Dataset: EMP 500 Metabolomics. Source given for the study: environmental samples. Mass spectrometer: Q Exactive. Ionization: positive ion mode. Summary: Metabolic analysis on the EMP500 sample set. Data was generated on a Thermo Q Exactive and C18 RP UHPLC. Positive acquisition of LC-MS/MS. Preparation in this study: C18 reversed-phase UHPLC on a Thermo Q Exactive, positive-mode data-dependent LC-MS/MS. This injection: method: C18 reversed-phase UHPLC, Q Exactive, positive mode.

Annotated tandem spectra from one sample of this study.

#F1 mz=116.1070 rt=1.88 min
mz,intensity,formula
55.0547,8,
56.9652,19,
57.0340,17,C3H5O+ (C3H9N lost)
57.0704,27,C4H9+ (C2H5NO lost)
70.0654,35,C4H8N+ (C2H6O lost)
71.0494,19,C4H7O+ (C2H7N lost)
71.0858,163,C5H11+ (CH3NO lost)
72.0810,7,
74.0603,225,C3H8NO+ (C3H6 lost)
86.0601,16,C4H8NO+ (C2H6 lost)
88.0758,150,C4H10NO+ (C2H4 lost)
98.0965,13,C6H12N+ (H2O lost)
99.0805,31,C6H11O+ (NH3 lost)
116.1070,999,C6H14NO+ precursor
The ion is C6H14NO+. Likely class: Fatty Acyls. Estimated probability 1.00.

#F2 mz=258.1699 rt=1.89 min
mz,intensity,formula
55.0547,73,C4H7+
56.0500,146,C3H6N+
67.0546,75,C5H7+ (C8H17NO4 lost)
69.0450,49,
70.0291,205,C3H4NO+ (C10H20O3 lost)
70.0654,70,C4H8N+ (C9H16O4 lost)
72.0447,129,C3H6NO+ (C10H18O3 lost)
79.0544,50,C6H7+ (C7H17NO4 lost)
81.0700,61,C6H9+ (C7H15NO4 lost)
83.0857,70,C6H11+ (C7H13NO4 lost)
84.0809,68,C5H10N+ (C8H14O4 lost)
86.0602,82,C4H8NO+ (C9H16O3 lost)
86.0965,103,C5H12N+ (C8H12O4 lost)
88.0758,999,C4H10NO+ (C9H14O3 lost)
93.0700,48,C7H9+ (C6H15NO4 lost)
97.1012,174,C7H13+ (C6H11NO4 lost)
107.0856,80,C8H11+ (C5H13NO4 lost)
109.1013,51,C8H13+ (C5H11NO4 lost)
125.0961,165,C8H13O+ (C5H11NO3 lost)
189.1122,60,C9H17O4+ (C4H7N lost)
196.1332,68,C11H18NO2+ (C2H6O2 lost)
208.1334,162,C12H18NO2+ (CH6O2 lost)
214.1799,67,C12H24NO2+ (CO2 lost)
222.1490,50,C13H20NO2+ (2 H2O lost)
223.1323,64,C13H19O3+ (H2O + NH3 lost)
226.1434,56,C12H20NO3+ (CH4O lost)
240.1593,162,C13H22NO3+ (H2O lost)
258.1693,272,C13H24NO4+ precursor
Ion C13H24NO4+, likely [M+H]+ of C13H23NO4; structure open. Estimated probability 0.84.
Candidates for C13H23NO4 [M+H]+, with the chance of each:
O=C(O)CCCCCCCC(=O)N1CCOCC1 (in silico): 22%
not listed: 78%

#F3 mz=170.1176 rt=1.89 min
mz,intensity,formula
55.0183,60,C3H3O+ (C6H13NO lost)
55.0547,373,C4H7+ (C5H9NO2 lost)
57.0703,108,
58.0656,43,C3H8N+ (C6H8O2 lost)
67.0546,235,C5H7+ (C4H9NO2 lost)
69.0338,89,C4H5O+ (C5H11NO lost)
69.0702,71,C5H9+ (C4H7NO2 lost)
79.0544,371,C6H7+ (C3H9NO2 lost)
81.0700,129,C6H9+ (C3H7NO2 lost)
83.0857,653,C6H11+ (C3H5NO2 lost)
86.0601,134,
93.0699,180,C7H9+ (C2H7NO2 lost)
97.1012,999,C7H13+ (C2H3NO2 lost)
98.1046,46,
100.0757,65,
100.1121,124,C6H14N+ (C3H2O2 lost)
107.0855,850,C8H11+ (CH5NO2 lost)
109.1012,99,
111.0804,45,C7H11O+ (C2H5NO lost)
117.0699,44,
124.1122,461,C8H14N+ (CH2O2 lost)
125.0962,837,C8H13O+ (CH3NO lost)
126.0995,42,
135.0804,353,C9H11O+ (H2O + NH3 lost)
142.1227,281,
152.1070,145,C9H14NO+ (H2O lost)
153.0911,151,C9H13O2+ (NH3 lost)
170.1176,544,C9H16NO2+ precursor
Level 3: related to the [M+H-H2O]+ ion of Azelaic acid, O=C(O)CCCCCCCC(=O)O, with +HN -O (-0.9840 Da). That gives C9H16NO2+. The formula is firmer than the structure.

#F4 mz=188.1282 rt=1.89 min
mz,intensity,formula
55.0547,71,C4H7+ (C5H11NO3 lost)
67.0545,63,C5H7+ (C4H11NO3 lost)
79.0544,81,C6H7+ (C3H11NO3 lost)
83.0856,150,C6H11+ (C3H7NO3 lost)
93.0699,55,C7H9+ (C2H9NO3 lost)
97.1012,325,C7H13+ (C2H5NO3 lost)
107.0855,364,C8H11+ (CH7NO3 lost)
109.1012,40,C8H13+ (CH5NO3 lost)
124.1121,155,C8H14N+ (CH2O2 + H2O lost)
125.0961,418,C8H13O+ (CH5NO2 lost)
135.0804,278,C9H11O+ (2 H2O + NH3 lost)
142.1227,230,C8H16NO+ (CH2O2 lost)
152.1070,122,C9H14NO+ (2 H2O lost)
153.0910,210,C9H13O2+ (H2O + NH3 lost)
170.1176,999,C9H16NO2+ (H2O lost)
171.1017,31,C9H15O3+ (NH3 lost)
171.1210,52,
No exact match. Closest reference: Azelaic acid, O=C(O)CCCCCCCC(=O)O ([M+H]+ 189.1121), shifted by -0.9840 (+HN -O). Formula C9H17NO3, [M+H]+. Suggests O replaced by NH (such as acid to amide). Treat the relationship as a lead only.

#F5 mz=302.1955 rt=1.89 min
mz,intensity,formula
55.0547,78,C4H7+
70.0654,31,C4H8N+
81.0700,25,C6H9+
83.0493,44,C5H7O+
84.0809,78,C5H10N+
86.0965,75,C5H12N+
93.0700,24,C7H9+
100.0757,134,C5H10NO+
101.0597,162,C5H9O2+
112.0757,563,C6H10NO+ (C9H18O4 lost)
116.0706,45,C5H10NO2+ (C10H18O3 lost)
121.1013,29,
130.0863,24,C6H12NO2+ (C9H16O3 lost)
140.0706,463,C7H10NO2+ (C8H18O3 lost)
149.0962,56,C10H13O+ (C5H15NO4 lost)
159.0917,77,
166.1227,65,C10H16NO+ (C5H12O4 lost)
184.1333,158,C10H18NO2+ (C5H10O3 lost)
202.1438,41,C10H20NO3+ (C5H8O2 lost)
220.1699,23,C14H22NO+ (CH6O4 lost)
238.1804,66,C14H24NO2+ (CH2O2 + H2O lost)
243.1128,22,
248.1644,30,C15H22NO2+ (3 H2O lost)
266.1748,311,C15H24NO3+ (2 H2O lost)
267.1782,21,
284.1849,50,C15H26NO4+ (H2O lost)
285.1228,42,
302.1957,999,C15H28NO5+ precursor
Ion C15H28NO5+, likely [M+H]+ of C15H27NO5; structure open. Estimated probability 0.90.

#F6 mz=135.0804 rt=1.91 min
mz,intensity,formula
55.0184,145,C3H3O+ (C6H8 lost)
56.9653,59,
67.0546,67,C5H7+ (C4H4O lost)
79.0544,999,C6H7+ (C3H4O lost)
80.0578,45,
91.0543,164,C7H7+ (C2H4O lost)
93.0700,134,C7H9+ (C2H2O lost)
95.0491,36,
105.0335,48,C7H5O+ (C2H6 lost)
105.0698,30,
106.0652,267,
107.0492,88,C7H7O+ (C2H4 lost)
107.0687,60,
107.0855,351,C8H11+ (CO lost)
115.0544,32,
117.0699,177,C9H9+ (H2O lost)
135.0803,712,C9H11O+ precursor
The ion is C9H11O+. Estimated probability 1.00.

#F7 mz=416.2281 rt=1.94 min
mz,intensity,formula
58.0656,30,
81.0700,100,C6H9+
84.0809,76,C5H10N+
86.0965,157,C5H12N+
99.0441,31,
102.0913,69,C5H12NO+
115.0390,65,C5H7O3+
123.1168,354,C9H15+
145.0496,205,C6H9O4+
159.0652,77,C7H11O4+
162.0762,46,C6H12NO4+
202.1074,999,C9H16NO4+
203.1110,54,
216.1232,298,C10H18NO4+
228.1229,37,
416.2277,437,C20H34NO8+ precursor
Ion C20H34NO8+, likely [M+H]+ of C20H33NO8; structure open. Estimated probability 0.93.

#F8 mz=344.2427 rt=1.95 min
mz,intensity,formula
70.0654,109,C4H8N+
81.0700,94,C6H9+
84.0808,78,C5H10N+
86.0965,413,C5H12N+
88.0757,140,C4H10NO+
95.0855,101,C7H11+
109.1011,84,C8H13+
122.0964,113,C8H12N+
129.0658,57,
140.1070,211,C8H14NO+
154.1226,198,C9H16NO+ (C9H18O4 lost)
158.1176,147,C8H16NO2+ (C10H18O3 lost)
166.1228,57,C10H16NO+ (C8H18O4 lost)
170.1176,130,C9H16NO2+ (C9H18O3 lost)
172.0718,202,
172.1332,634,C9H18NO2+ (C9H16O3 lost)
184.1333,154,C10H18NO2+ (C8H16O3 lost)
199.1804,129,
202.1435,82,C10H20NO3+ (C8H14O2 lost)
245.0467,88,
254.1748,65,C14H24NO3+ (C4H10O2 lost)
254.2113,64,C15H28NO2+ (C3H6O3 lost)
264.1951,69,C16H26NO2+ (C2H8O3 lost)
282.2055,75,C16H28NO3+ (C2H6O2 lost)
290.2111,177,C18H28NO2+ (3 H2O lost)
308.2212,264,C18H30NO3+ (2 H2O lost)
326.2323,346,C18H32NO4+ (H2O lost)
344.2434,999,C18H34NO5+ precursor
Ion C18H34NO5+, likely [M+H]+ of C18H33NO5; structure open. Estimated probability 0.84.

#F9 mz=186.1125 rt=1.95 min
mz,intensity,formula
55.0547,51,C4H7+ (C5H9NO3 lost)
56.0500,61,C3H6N+ (C6H10O3 lost)
67.0546,67,C5H7+ (C4H9NO3 lost)
68.0498,92,C4H6N+ (C5H10O3 lost)
69.0702,84,C5H9+ (C4H7NO3 lost)
71.0494,65,C4H7O+ (C5H9NO2 lost)
71.0859,51,C5H11+ (C4H5NO3 lost)
72.0447,65,C3H6NO+ (C6H10O2 lost)
79.0544,60,C6H7+ (C3H9NO3 lost)
80.0496,60,C5H6N+ (C4H10O3 lost)
81.0700,83,C6H9+ (C3H7NO3 lost)
84.0445,63,C4H6NO+ (C5H10O2 lost)
84.0809,151,C5H10N+ (C4H6O3 lost)
86.0965,151,C5H12N+ (C4H4O3 lost)
88.0758,98,C4H10NO+ (C5H6O2 lost)
93.0699,90,C7H9+ (C2H7NO3 lost)
95.0855,93,C7H11+ (C2H5NO3 lost)
107.0856,75,C8H11+ (CH5NO3 lost)
112.1121,247,C7H14N+ (C2H2O3 lost)
121.1012,119,
122.0965,126,C8H12N+ (CH2O2 + H2O lost)
139.1118,79,
140.1070,999,C8H14NO+ (CH2O2 lost)
153.0489,54,
154.1227,50,
158.0602,205,
168.1383,171,
186.1126,462,C9H16NO3+ precursor
Ion C9H16NO3+, likely [M+H]+ of C9H15NO3; structure open. Estimated probability 0.91.
Candidates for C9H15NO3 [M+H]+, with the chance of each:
CCCCCC(C=O)=NCC(=O)O (in silico): 13%
not listed: 87%

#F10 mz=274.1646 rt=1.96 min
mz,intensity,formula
88.0393,999,C3H6NO2+ (C10H18O3 lost)
112.0757,30,
123.1168,61,C9H15+ (C4H9NO5 lost)
133.1012,61,C10H13+ (C3H11NO5 lost)
161.0961,33,
178.1228,37,
179.1066,36,
187.1329,149,C10H19O3+ (C3H5NO2 lost)
196.1332,178,C11H18NO2+ (C2H6O3 lost)
214.1439,338,C11H20NO3+ (C2H4O2 lost)
214.1773,56,
224.1282,47,C12H18NO3+ (CH6O2 lost)
239.1278,30,
256.1542,50,C13H22NO4+ (H2O lost)
274.1649,161,C13H24NO5+ precursor
Ion C13H24NO5+, likely [M+H]+ of C13H23NO5; structure open. Estimated probability 0.87.

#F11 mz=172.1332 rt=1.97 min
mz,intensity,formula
55.0547,33,
56.0499,36,
59.0496,39,
67.0546,558,C5H7+ (C4H11NO2 lost)
69.0702,38,
71.0494,36,
81.0700,55,C6H9+ (C3H9NO2 lost)
83.0856,63,C6H11+ (C3H7NO2 lost)
91.0542,37,
93.0699,40,
95.0855,99,C7H11+ (C2H7NO2 lost)
109.1012,999,C8H13+ (CH5NO2 lost)
110.1045,42,
111.0804,41,C7H11O+ (C2H7NO lost)
119.0856,83,C9H11+ (2 H2O + NH3 lost)
137.0961,64,C9H13O+ (H2O + NH3 lost)
154.1227,97,C9H16NO+ (H2O lost)
154.1589,32,
155.1066,121,C9H15O2+ (NH3 lost)
172.1334,57,C9H18NO2+ precursor
The ion is C9H18NO2+. Estimated probability 1.00. Co-elutes with F8, which gives this ion as a fragment: possibly formed in the source.

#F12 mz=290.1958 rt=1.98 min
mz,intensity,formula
60.0448,834,C2H6NO+
67.0545,150,C5H7+
72.0446,301,C3H6NO+
80.0496,128,C5H6N+
81.0336,145,C5H5O+
86.0601,180,C4H8NO+
95.0855,145,C7H11+ (C7H17NO5 lost)
100.0757,150,C5H10NO+ (C9H18O4 lost)
101.0597,140,C5H9O2+ (C9H19NO3 lost)
109.1012,327,C8H13+ (C6H15NO5 lost)
130.0863,230,C6H12NO2+ (C8H16O3 lost)
137.0961,125,C9H13O+ (C5H15NO4 lost)
154.1227,188,C9H16NO+ (C5H12O4 lost)
160.0757,177,
168.1383,118,C10H18NO+ (C4H10O4 lost)
172.1333,403,C9H18NO2+ (C5H10O3 lost)
173.1173,192,C9H17O3+ (C5H11NO2 lost)
194.1540,114,C12H20NO+ (C2H8O4 lost)
196.1332,821,C11H18NO2+ (C3H10O3 lost)
204.1385,151,C13H18NO+ (CH10O4 lost)
212.1646,330,C12H22NO2+ (C2H6O3 lost)
214.1438,999,C11H20NO3+ (C3H8O2 lost)
222.1489,328,C13H20NO2+ (CH8O3 lost)
223.1328,190,C13H19O3+ (CH9NO2 lost)
230.1751,305,C12H24NO3+ (C2H4O2 lost)
240.1594,291,C13H22NO3+ (CH6O2 lost)
272.1854,246,C14H26NO4+ (H2O lost)
290.1962,693,C14H28NO5+ precursor
Ion C14H28NO5+, likely [M+H]+ of C14H27NO5; structure open. Estimated probability 0.84.

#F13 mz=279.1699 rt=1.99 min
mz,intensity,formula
86.0965,878,C5H12N+ (C10H11NO3 lost)
120.0808,999,C8H10N+ (C7H13NO3 lost)
166.0863,97,C9H12NO2+ (C6H11NO lost)
The ion is C15H23N2O3+. Likely class: Carboxylic acids and derivatives. Estimated probability 1.00.

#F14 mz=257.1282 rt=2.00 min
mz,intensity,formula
70.0654,94,C4H8N+ (C11H9NO2 lost)
180.1745,23,
196.1697,29,
197.1073,672,C13H13N2+ (C2H4O2 lost)
198.1108,35,
211.1230,31,C14H15N2+ (CH2O2 lost)
239.1178,529,C15H15N2O+ (H2O lost)
240.1216,34,
257.1283,999,C15H17N2O2+ precursor
The ion is C15H17N2O2+. Estimated probability 1.00.

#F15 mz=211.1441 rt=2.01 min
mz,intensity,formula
81.0336,41,C5H5O+ (C6H14N2O lost)
95.0603,192,C5H7N2+ (C6H12O2 lost)
120.0808,37,
124.0757,96,C7H10NO+ (C4H9NO lost)
151.1229,284,C9H15N2+ (C2H4O2 lost)
152.0705,48,C8H10NO2+ (C3H9N lost)
193.1337,999,C11H17N2O+ (H2O lost)
194.1367,59,
211.1442,985,C11H19N2O2+ precursor
The ion is C11H19N2O2+. Estimated probability 0.99.

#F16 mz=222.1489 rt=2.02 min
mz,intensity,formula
55.0547,21,C4H7+ (C9H13NO2 lost)
67.0546,27,C5H7+ (C8H13NO2 lost)
69.0703,22,C5H9+ (C8H11NO2 lost)
79.0546,25,C6H7+ (C7H13NO2 lost)
80.0496,35,C5H6N+ (C8H14O2 lost)
81.0700,22,C6H9+ (C7H11NO2 lost)
84.0808,25,C5H10N+ (C8H10O2 lost)
86.0965,44,C5H12N+ (C8H8O2 lost)
91.0543,31,C7H7+ (C6H13NO2 lost)
92.0495,20,C6H6N+ (C7H14O2 lost)
93.0699,32,C7H9+ (C6H11NO2 lost)
95.0491,30,C6H7O+ (C7H13NO lost)
95.0856,31,C7H11+ (C6H9NO2 lost)
105.0699,23,C8H9+ (C5H11NO2 lost)
106.0651,21,C7H8N+ (C6H12O2 lost)
107.0495,21,C7H7O+ (C6H13NO lost)
119.0855,20,C9H11+ (C4H9NO2 lost)
156.1385,43,C9H18NO+ (C4H2O lost)
157.1422,43,
158.0601,124,
159.0807,21,C11H11O+ (C2H9NO lost)
175.0279,20,
176.0706,20,
176.1433,46,C12H18N+ (CH2O2 lost)
204.1022,30,
204.1384,420,C13H18NO+ (H2O lost)
205.1404,23,
222.1489,999,C13H20NO2+ precursor
The ion is C13H20NO2+. Estimated probability 0.95.

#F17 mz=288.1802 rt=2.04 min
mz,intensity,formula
72.0811,77,C4H10N+
74.0603,326,C3H8NO+
84.0445,77,C4H6NO+
84.0809,308,C5H10N+
88.0393,88,C3H6NO2+
95.0855,73,C7H11+ (C7H15NO5 lost)
98.0600,95,C5H8NO+ (C9H18O4 lost)
100.0757,251,C5H10NO+ (C9H16O4 lost)
101.0597,109,C5H9O2+ (C9H17NO3 lost)
128.0706,999,C6H10NO2+ (C8H16O3 lost)
130.0499,159,C5H8NO3+ (C9H18O2 lost)
130.0863,180,C6H12NO2+ (C8H14O3 lost)
144.1019,74,C7H14NO2+ (C7H12O3 lost)
156.0655,516,C7H10NO3+ (C7H16O2 lost)
160.0758,266,
174.0762,652,C7H12NO4+ (C7H14O lost)
200.0916,172,C9H14NO4+ (C5H12O lost)
212.1281,76,C11H18NO3+ (C3H8O2 lost)
212.1648,99,C12H22NO2+ (C2H4O3 lost)
220.1332,117,C13H18NO2+ (CH8O3 lost)
224.1649,94,C13H22NO2+ (CH2O2 + H2O lost)
238.1435,150,C13H20NO3+ (CH6O2 lost)
242.1749,142,C13H24NO3+ (CH2O2 lost)
252.1597,109,C14H22NO3+ (2 H2O lost)
269.1486,80,
270.1687,320,C14H24NO4+ (H2O lost)
270.2050,185,
288.1787,508,C14H26NO5+ precursor
Ion C14H26NO5+, likely [M+H]+ of C14H25NO5; structure open. Estimated probability 0.84.

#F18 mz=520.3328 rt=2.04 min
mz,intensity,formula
87.0441,90,C4H7O2+
89.0597,999,C4H9O2+ (piece *CCOCCO)
131.0703,34,C6H11O3+
133.0860,641,C6H13O3+ (piece *CCOCCOCCO)
177.1122,175,C8H17O4+ (piece *CCOCCOCCOCCO)
503.3063,61,C22H47O12+ (NH3 lost)
[M+NH4]+ of undecaethylene glycol (C22H46O12); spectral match. C(COCCOCCO)OCCOCCOCCOCCOCCOCCOCCOCCO. (Organooxygen compounds)

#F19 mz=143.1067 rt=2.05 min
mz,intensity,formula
55.0183,77,C3H3O+ (C5H12O lost)
55.0547,981,C4H7+ (C4H8O2 lost)
56.0580,31,
56.9652,30,
67.0545,109,C5H7+ (C3H8O2 lost)
69.0338,88,C4H5O+ (C4H10O lost)
69.0702,152,C5H9+ (C3H6O2 lost)
72.0810,38,
79.0180,187,
79.0544,111,C6H7+ (C2H8O2 lost)
81.0700,168,C6H9+ (C2H6O2 lost)
83.0493,42,C5H7O+ (C3H8O lost)
83.0856,638,C6H11+ (C2H4O2 lost)
84.9598,129,
88.0232,82,
97.1012,999,C7H13+ (CH2O2 lost)
98.1044,48,
107.0855,154,C8H11+ (2 H2O lost)
125.0961,323,C8H13O+ (H2O lost)
Ion C8H15O2+, likely [M+H]+ of C8H14O2; structure open. Estimated probability 0.95.
Candidates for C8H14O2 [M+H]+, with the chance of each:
CCCC1CCCC(=O)O1: 26%
gamma-Octanolactone, CCCCC1CCC(=O)O1: 13%
6,6-dimethyloxepan-2-one, CC1(C)CCCC(=O)OC1: 3%
not listed: 58%

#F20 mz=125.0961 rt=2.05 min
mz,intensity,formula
55.0183,148,C3H3O+ (C5H10 lost)
55.0547,999,C4H7+ (C4H6O lost)
56.0581,31,
56.9653,48,
67.0546,135,C5H7+ (C3H6O lost)
69.0338,50,C4H5O+ (C4H8 lost)
69.0702,242,C5H9+ (C3H4O lost)
79.0544,323,C6H7+ (C2H6O lost)
81.0700,380,C6H9+ (C2H4O lost)
83.0493,88,C5H7O+ (C3H6 lost)
83.0857,132,C6H11+ (C2H2O lost)
84.9598,604,
91.0542,34,
97.1012,393,C7H13+ (CO lost)
102.9703,140,
107.0855,244,C8H11+ (H2O lost)
120.9808,59,
125.0962,647,C8H13O+ precursor
The ion is C8H13O+. Estimated probability 1.00. May be an in-source fragment of F19.

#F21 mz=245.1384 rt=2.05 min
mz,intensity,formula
67.0545,104,C5H7+ (C7H14O5 lost)
69.0702,139,C5H9+ (C7H12O5 lost)
79.0544,213,C6H7+ (C6H14O5 lost)
81.0700,210,C6H9+ (C6H12O5 lost)
86.0965,128,
89.0234,63,C3H5O3+ (C9H16O2 lost)
93.0699,230,C7H9+ (C5H12O5 lost)
95.0855,177,C7H11+ (C5H10O5 lost)
107.0856,123,C8H11+ (C4H10O5 lost)
111.1168,163,C8H15+ (C4H6O5 lost)
119.0855,114,C9H11+ (C3H10O5 lost)
121.1012,935,
125.0597,77,C7H9O2+ (C5H12O3 lost)
130.0500,104,
135.1168,290,C10H15+ (C2H6O5 lost)
139.0755,64,C8H11O2+ (C4H10O3 lost)
139.1117,549,C9H15O+ (C3H6O4 lost)
145.1012,180,C11H13+ (CH8O5 lost)
148.0605,102,
154.1227,107,
163.1118,505,C11H15O+ (CH6O4 lost)
172.1332,232,
181.1222,189,C11H17O2+ (CH2O2 + H2O lost)
185.1176,88,C10H17O3+ (C2H4O2 lost)
186.1852,98,
191.1066,62,C12H15O2+ (3 H2O lost)
227.1271,350,C12H19O4+ (H2O lost)
245.1376,999,C12H21O5+ precursor
Ion C12H21O5+; neutral C12H20O5, RDBE 3; structure open.

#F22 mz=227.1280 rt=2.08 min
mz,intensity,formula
67.0545,200,C5H7+ (C7H12O4 lost)
69.0702,171,C5H9+ (C7H10O4 lost)
79.0544,323,C6H7+ (C6H12O4 lost)
81.0700,300,C6H9+ (C6H10O4 lost)
83.0493,89,C5H7O+ (C7H12O3 lost)
84.0445,86,
93.0699,388,C7H9+ (C5H10O4 lost)
95.0855,223,C7H11+ (C5H8O4 lost)
107.0491,109,C7H7O+ (C5H12O3 lost)
107.0855,211,C8H11+ (C4H8O4 lost)
111.0440,89,C6H7O2+ (C6H12O2 lost)
111.1168,96,C8H15+ (C4H4O4 lost)
119.0856,154,C9H11+ (C3H8O4 lost)
121.1012,999,
131.0855,103,C10H11+ (C2H8O4 lost)
135.1168,314,C10H15+ (C2H4O4 lost)
139.1118,309,C9H15O+ (C3H4O3 lost)
145.1012,264,C11H13+ (CH6O4 lost)
149.0962,125,C10H13O+ (C2H6O3 lost)
163.1117,415,C11H15O+ (CH2O2 + H2O lost)
177.1386,142,
185.1171,90,C10H17O3+ (C2H2O lost)
191.1064,104,C12H15O2+ (2 H2O lost)
195.1492,91,
208.1332,149,
209.1157,169,
209.1650,288,
227.1269,217,C12H19O4+ precursor
The ion is C12H19O4+. Estimated probability 1.00. May be an in-source fragment of F21.
